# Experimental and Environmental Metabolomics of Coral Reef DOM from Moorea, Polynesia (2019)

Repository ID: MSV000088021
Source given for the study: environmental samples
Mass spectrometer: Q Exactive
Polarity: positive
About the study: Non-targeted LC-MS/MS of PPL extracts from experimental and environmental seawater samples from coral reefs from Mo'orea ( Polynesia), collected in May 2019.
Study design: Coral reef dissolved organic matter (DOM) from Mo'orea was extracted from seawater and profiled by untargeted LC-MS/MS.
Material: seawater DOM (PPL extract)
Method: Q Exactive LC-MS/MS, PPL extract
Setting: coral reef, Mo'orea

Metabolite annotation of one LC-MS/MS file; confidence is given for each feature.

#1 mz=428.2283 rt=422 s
strong (>30%): 89.0598 [C4H9O2+] 99.0441 [C5H7O2+] 227.1076 [C15H15O2+] 245.1167 315.1593 [C19H23O4+] 329.1749 [C20H25O4+ (CH9NO4 lost)] 333.1703 [C19H25O5+ (C2H9NO3 lost)] 347.1485 [C19H23O6+ (C2H11NO2 lost)] 347.1860 [C20H27O5+ (CH7NO3 lost)] 361.1652 [C20H25O6+ (CH9NO2 lost)] 365.1594 [C19H25O7+ (C2H9NO lost)] 375.1806 [C21H27O6+ (2 H2O + NH3 lost)] 393.1524 393.1917 [C21H29O7+ (H2O + NH3 lost)]
Interpretation: C21H34NO8+; most likely C21H30O8 as [M+NH4]+. No structure assigned. Estimated probability 0.95.

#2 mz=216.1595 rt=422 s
strong (>30%): 86.0965 [C5H12N+] 128.1069 [C7H14NO+ (C4H8O2 lost)] 170.1175 [C9H16NO2+ (C2H6O lost)]
medium (5-30%): 174.1488 [C9H20NO2+ (C2H2O lost)]
weak (<5%): 216.1594 [C11H22NO3+ (precursor)]
Interpretation: [M+H]+ of C11H21NO3: Ethyl 3-(N-butylacetamido)propionate, CCCCN(CCC(=O)OCC)C(C)=O. Class: Carboxylic acids and derivatives. Estimated probability 0.96.
Candidates for C11H21NO3 [M+H]+, with the chance of each: Ethyl 3-(N-butylacetamido)propionate, CCCCN(CCC(=O)OCC)C(C)=O, p=0.96; something else, p=0.04

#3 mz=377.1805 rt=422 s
strong (>30%): 155.0703 [C8H11O3+] 187.0965 [C9H15O4+] 217.1071 [C10H17O5+]
medium (5-30%): 83.0493 [C5H7O+] 87.0442 [C4H7O2+] 89.0598 [C4H9O2+] 99.0440 [C5H7O2+] 99.0805 [C6H11O+] 101.0597 [C5H9O2+] 111.0441 [C6H7O2+] 129.0547 [C6H9O3+] 133.0860 [C6H13O3+] 173.0813 [C8H13O4+] 359.1782
Interpretation: Composition C17H29O9+; not identified further. Class: Carboxylic acids and derivatives. Estimated probability 0.97.

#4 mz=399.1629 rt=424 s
strong (>30%): 99.0441 [C5H7O2+] 399.1629 [C17H28NaO9+ (precursor)]
medium (5-30%): 89.0598 [C4H9O2+] 100.0474 133.0860 [C6H13O3+] 155.0704 [C8H11O3+] 183.0631 [C7H12NaO4+] 187.0968 [C9H15O4+] 213.0734 [C8H14NaO5+] 239.0891 [C10H16NaO5+]
weak (<5%): 81.0700 [C6H9+] 87.0441 [C4H7O2+] 99.0805 [C6H11O+] 217.1071 [C10H17O5+]
Interpretation: C17H28NaO9+; most likely C17H28O9 as [M+Na]+. No structure assigned. Class: Carboxylic acids and derivatives. Another ion of the same compound would help confirm this. Estimated probability 0.90.

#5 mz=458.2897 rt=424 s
strong (>30%): 458.2900 [C27H40NO5+ (precursor)]
medium (5-30%): 89.0598 95.0856 [C7H11+] 99.0441 [C5H7O2+] 119.0856 [C9H11+] 145.1013 [C11H13+] 157.1013 [C12H13+] 161.0963 [C11H13O+] 173.0959 [C12H13O+] 251.1441 [C18H19O+] 269.1541 [C18H21O2+] 297.1487 [C19H21O3+] 315.1598 [C19H23O4+] 333.1698 [C19H25O5+]
Interpretation: Composition C27H40NO5+; not identified further. Estimated probability 0.95.

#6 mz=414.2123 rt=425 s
strong (>30%): 165.0912 [C10H13O2+] 183.1018 [C10H15O3+] 301.1436 [C18H21O4+] 315.1592 [C19H23O4+ (CH9NO4 lost)] 315.1960 319.1542 [C18H23O5+ (C2H9NO3 lost)] 333.1696 [C19H25O5+ (CH7NO3 lost)] 333.2069 351.1803 [C19H27O6+ (CH5NO2 lost)] 361.1640 [C20H25O6+ (2 H2O + NH3 lost)] 361.2020 365.1598 [C19H25O7+ (CH7NO lost)] 379.1749 [C20H27O7+ (H2O + NH3 lost)] 379.2137
Interpretation: C20H32NO8+; most likely C20H28O8 as [M+NH4]+. No structure assigned. Estimated probability 0.99.

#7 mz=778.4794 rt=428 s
strong (>30%): 89.0598 [C4H9O2+] 99.0441 [C5H7O2+] 133.0860 [C6H13O3+]
medium (5-30%): 81.0700 [C6H9+] 87.0442 [C4H7O2+] 99.0805 [C6H11O+] 117.0547 [C5H9O3+] 143.1067 [C8H15O2+] 177.1123 [C8H17O4+]
weak (<5%): 113.0960 131.0705 143.0702 187.1330
Interpretation: C35H72NO17+; most likely C35H68O17 as [M+NH4]+. No structure assigned. Estimated probability 0.99.
Candidates for C35H68O17 [M+NH4]+, with the chance of each: C#CCOCCOCCOCCOCCOCCOCCOCCOCCOCCOCCOCCOCCOCCOCCOCCOCCO, p=0.16; something else, p=0.84

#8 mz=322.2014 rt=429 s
strong (>30%): 322.2015 [C18H28NO4+ (precursor)]
medium (5-30%): 121.0649 [C8H9O+] 124.0758 [C7H10NO+] 220.1333 [C13H18NO2+] 304.1909 [C18H26NO3+ (H2O lost)]
weak (<5%): 115.0755 [C6H11O2+] 138.0913 [C8H12NO+] 192.1381 [C12H18NO+] 222.1490 [C13H20NO2+] 238.1437 [C13H20NO3+ (C5H8O lost)] 286.1804 [C18H24NO2+ (2 H2O lost)] 287.1641 [C18H23O3+ (H2O + NH3 lost)] 305.1382 305.1750 [C18H25O4+ (NH3 lost)]
Interpretation: Composition C18H28NO4+; not identified further. Estimated probability 1.00.

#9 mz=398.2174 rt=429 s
strong (>30%): 89.0598 [C4H9O2+] 99.0441 [C5H7O2+]
medium (5-30%): 81.0700 [C6H9+] 87.0442 [C4H7O2+] 99.0805 [C6H11O+] 133.0859 [C6H13O3+] 299.1638 [C19H23O3+ (CH9NO4 lost)] 303.1588 [C18H23O4+ (C2H9NO3 lost)] 317.1746 [C19H25O4+ (CH7NO3 lost)] 335.1852 [C19H27O5+ (CH5NO2 lost)] 345.1694 [C20H25O5+ (2 H2O + NH3 lost)] 363.1421 363.1798 [C20H27O6+ (H2O + NH3 lost)] 381.1907 [C20H29O7+ (NH3 lost)]
Interpretation: C20H32NO7+; most likely C20H28O7 as [M+NH4]+. No structure assigned. Estimated probability 0.98.

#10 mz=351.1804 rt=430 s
strong (>30%): 107.0855 [C8H11+] 109.0649 [C7H9O+] 119.0857 [C9H11+] 121.1012 [C9H13+] 133.1012 [C10H13+] 145.1013 [C11H13+] 157.1012 [C12H13+] 159.1169 [C12H15+] 171.1170 [C13H15+] 273.1485 [C17H21O3+ (C2H6O3 lost)] 287.1644 [C18H23O3+ (CH2O2 + H2O lost)] 315.1591 [C19H23O4+ (2 H2O lost)] 333.1700 [C19H25O5+ (H2O lost)] 351.1797 [C19H27O6+ (precursor)]
Interpretation: Composition C19H27O6+; not identified further. Estimated probability 1.00.

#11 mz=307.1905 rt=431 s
strong (>30%): 151.0755 [C9H11O2+] 207.1380 [C13H19O2+]
medium (5-30%): 109.0648 [C7H9O+] 119.0855 [C9H11+] 123.0804 [C8H11O+] 187.1118 [C13H15O+] 189.1274 [C13H17O+] 220.1778 231.1382 [C15H19O2+ (C3H8O2 lost)] 249.1486 [C15H21O3+ (C3H6O lost)] 271.1690 [C18H23O2+ (2 H2O lost)] 289.1437 289.1795 [C18H25O3+ (H2O lost)] 307.1901 [C18H27O4+ (precursor)]
Interpretation: Composition C18H27O4+; not identified further. Estimated probability 1.00.

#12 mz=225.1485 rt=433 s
strong (>30%): 109.1012 [C8H13+] 149.0962 [C10H13O+ (C3H8O2 lost)] 165.0911 [C10H13O2+ (C3H8O lost)] 207.1380 [C13H19O2+ (H2O lost)] 225.1487 [C13H21O3+ (precursor)]
medium (5-30%): 103.0754 104.0787 107.0855 [C8H11+] 119.0856 [C9H11+] 121.1012 [C9H13+] 132.0445 147.1169 [C11H15+ (C2H6O3 lost)] 165.1275 [C11H17O+ (C2H4O2 lost)] 189.1274 [C13H17O+ (2 H2O lost)]
Interpretation: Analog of 7-methylidene-10-oxo-4-propan-2-ylundec-5-enoic acid (C=C(C=CC(CCC(=O)O)C(C)C)CCC(C)=O); mass difference -28.0313, -C2H4. Ion C13H21O3+, neutral C13H20O3. The link is tentative.

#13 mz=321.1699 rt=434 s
strong (>30%): 95.0856 [C7H11+] 107.0856 [C8H11+] 119.0855 [C9H11+] 133.1012 [C10H13+] 157.1013 [C12H13+] 215.1431 [C15H19O+] 243.1380 [C16H19O2+ (C2H6O3 lost)] 257.1546 [C17H21O2+ (CH2O2 + H2O lost)] 261.1496 [C16H21O3+ (C2H4O2 lost)] 275.1653 [C17H23O3+ (CH2O2 lost)] 285.1495 [C18H21O3+ (2 H2O lost)] 303.1601 [C18H23O4+ (H2O lost)] 303.1960 321.1706 [C18H25O5+ (precursor)]
Interpretation: Composition C18H25O5+; not identified further. Estimated probability 1.00.

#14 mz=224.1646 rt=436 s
strong (>30%): 224.1646 [C13H22NO2+ (precursor)]
medium (5-30%): 103.0754 [C5H11O2+] 164.1066 [C10H14NO+ (C3H8O lost)] 192.1019 207.1384 [C13H19O2+ (NH3 lost)]
weak (<5%): 87.0442 [C4H7O2+] 100.0757 [C5H10NO+] 109.1012 [C8H13+] 124.1121 [C8H14N+] 147.0804 [C10H11O+ (C3H11NO lost)] 151.0756 [C9H11O2+ (C4H11N lost)] 180.1748 [C12H22N+ (CO2 lost)] 182.1540 [C11H20NO+ (C2H2O lost)] 206.1536 [C13H20NO+ (H2O lost)]
Interpretation: Composition C13H22NO2+; not identified further. Estimated probability 0.98.

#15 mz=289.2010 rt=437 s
strong (>30%): 193.1586 [C13H21O+ (C2H8O4 lost)] 221.1535 [C14H21O2+ (CH8O3 lost)] 239.1641 [C14H23O3+ (CH6O2 lost)]
medium (5-30%): 79.0544 [C6H7+] 81.0700 [C6H9+] 95.0855 [C7H11+] 97.0647 [C6H9O+] 99.0803 [C6H11O+] 119.0855 [C9H11+] 129.0545 [C6H9O3+] 137.0597 [C8H9O2+] 155.1066 [C9H15O2+] 175.1481 [C13H19+] 179.1429 [C12H19O+]
Interpretation: C15H29O5+; most likely C15H28O5 as [M+H]+. No structure assigned. Estimated probability 1.00.

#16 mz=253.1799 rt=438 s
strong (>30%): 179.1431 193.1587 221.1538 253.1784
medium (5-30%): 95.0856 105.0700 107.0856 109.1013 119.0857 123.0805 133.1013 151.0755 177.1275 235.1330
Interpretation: No confident match or formula.

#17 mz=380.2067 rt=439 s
strong (>30%): 299.1647 [C19H23O3+ (CH7NO3 lost)] 317.1750 [C19H25O4+ (CH5NO2 lost)] 327.1592 [C20H23O4+ (2 H2O + NH3 lost)] 345.1699 [C20H25O5+ (H2O + NH3 lost)] 363.1806 [C20H27O6+ (NH3 lost)]
medium (5-30%): 95.0856 [C7H11+] 141.0911 [C8H13O2+] 185.1324 [C14H17+] 213.1274 [C15H17O+] 257.1538 [C17H21O2+] 271.1694 [C18H23O2+] 281.1539 [C19H21O2+ (CH9NO4 lost)] 363.1425 380.2117
Interpretation: C20H30NO6+; most likely C20H26O6 as [M+NH4]+. No structure assigned. Estimated probability 0.97.

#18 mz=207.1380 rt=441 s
strong (>30%): 107.0855 [C8H11+] 109.1013 [C8H13+ (C5H6O2 lost)] 119.0856 [C9H11+ (C4H8O2 lost)] 121.1012 [C9H13+ (C4H6O2 lost)] 147.1169 [C11H15+ (C2H4O2 lost)] 151.0755 [C9H11O2+ (C4H8 lost)] 165.1274 [C11H17O+ (C2H2O lost)] 189.1274 [C13H17O+ (H2O lost)] 207.1379 [C13H19O2+ (precursor)]
medium (5-30%): 105.0699 [C8H9+] 123.0805 [C8H11O+ (C5H8O lost)] 147.0805 [C10H11O+ (C3H8O lost)] 149.0963 [C10H13O+ (C3H6O lost)] 161.1326 [C12H17+ (CH2O2 lost)]
Interpretation: Composition C13H19O2+; not identified further. Estimated probability 1.00.

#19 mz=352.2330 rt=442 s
strong (>30%): 101.0597 [C5H9O2+] 111.0441 [C6H7O2+] 129.0546 [C6H9O3+] 147.0652 [C6H11O4+] 201.1121
medium (5-30%): 83.0493 [C5H7O+] 183.1017 [C10H15O3+] 317.1380 317.1748 335.1484 335.1856
weak (<5%): 271.1691 289.1435 299.1640
Interpretation: C16H34NO7+; most likely C16H30O7 as [M+NH4]+. No structure assigned. Class: Fatty Acyls. Estimated probability 0.99.

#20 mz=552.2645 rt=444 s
strong (>30%): 155.0703 [C8H11O3+] 173.0809 [C8H13O4+] 217.1072 [C10H17O5+] 345.1546 [C16H25O8+]
medium (5-30%): 111.0441 [C6H7O2+] 389.1808 [C18H29O9+] 517.2285 [C24H37O12+ (H2O + NH3 lost)]
weak (<5%): 83.0492 [C5H7O+] 89.0597 99.0441 101.0597 129.0546 199.0963
Interpretation: C24H42NO13+; most likely C24H38O13 as [M+NH4]+. No structure assigned. Class: Carboxylic acids and derivatives. Estimated probability 0.98.
Candidates for C24H38O13 [M+NH4]+, with the chance of each: O=C(O)CCCCC(=O)OCCOC(=O)CCCCC(=O)OCCOC(=O)CCCCC(=O)OCCO (in silico), p=0.08; O=C(O)CCCCC(=O)OCCOCCOC(=O)CCCCC(=O)OCCOC(=O)CCCCC(=O)O (in silico), p=0.03; something else, p=0.89
